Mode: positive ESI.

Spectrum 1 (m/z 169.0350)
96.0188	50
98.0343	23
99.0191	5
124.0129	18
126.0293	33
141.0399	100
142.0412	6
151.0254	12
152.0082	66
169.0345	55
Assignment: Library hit: Uric acid; C5H4N4O3; [M+H]+; O=c1[nH]c(=O)c2[nH]c(=O)[nH]c2[nH]1. (Organoheterocyclic compounds / Imidazopyrimidines). RT 19 s.
Peak formulas, by exact mass: m/z 96.0188 C3H2N3O+ (loss of C2H3NO2); m/z 98.0343 C3H4N3O+ (loss of C2HNO2); m/z 124.0129 C4H2N3O2+ (loss of CH3NO); m/z 126.0293 C4H4N3O2+ (loss of HNCO); m/z 141.0399 C4H5N4O2+ (loss of CO); m/z 169.0345 precursor

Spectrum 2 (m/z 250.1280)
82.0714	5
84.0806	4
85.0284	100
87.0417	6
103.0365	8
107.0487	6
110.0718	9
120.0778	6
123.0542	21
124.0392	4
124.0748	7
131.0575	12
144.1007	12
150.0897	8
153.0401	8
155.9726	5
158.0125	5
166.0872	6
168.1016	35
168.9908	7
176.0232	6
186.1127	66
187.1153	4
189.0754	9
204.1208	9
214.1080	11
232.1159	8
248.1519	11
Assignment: acylcarnitine; CAR 3:0;O2; C10H19NO6; [M+H]+. RT 20 s.
Peak formulas, by exact mass: m/z 84.0806 C5H10N+; m/z 85.0284 C4H5O2+; m/z 107.0487 C7H7O+; m/z 124.0392 C6H6NO2+; m/z 124.0748 C7H10NO+; m/z 144.1007 C7H14NO2+; m/z 150.0897 C9H12NO+; m/z 168.1016 C9H14NO2+ (loss of CH6O4); m/z 189.0754 C8H13O5+ (loss of C2H7NO); m/z 232.1159 C10H18NO5+ (loss of H2O)

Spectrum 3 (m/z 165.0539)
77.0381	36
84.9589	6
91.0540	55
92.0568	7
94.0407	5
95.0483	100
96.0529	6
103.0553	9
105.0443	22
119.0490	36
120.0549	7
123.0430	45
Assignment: The ion is C9H9O3+. RT 21 s.
Peak formulas, by exact mass: m/z 77.0381 C6H5+ (loss of C3H4O3); m/z 91.0540 C7H7+ (loss of C2H2O3); m/z 95.0483 C6H7O+ (loss of C3H2O2); m/z 119.0490 C8H7O+ (loss of CH2O2); m/z 123.0430 C7H7O2+ (loss of C2H2O)

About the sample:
Organism: Mus musculus
Instrument: maXis
Preparation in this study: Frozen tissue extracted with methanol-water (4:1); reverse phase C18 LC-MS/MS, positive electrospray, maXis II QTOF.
Treatment: gavage of labeled Tyr-CA
Latitude and longitude as deposited: 32.88 N, 117.23 W
Medium: normal chow
Sex: female
Material: small intestine
Method: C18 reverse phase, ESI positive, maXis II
Extract: methanol-water (4:1)
Data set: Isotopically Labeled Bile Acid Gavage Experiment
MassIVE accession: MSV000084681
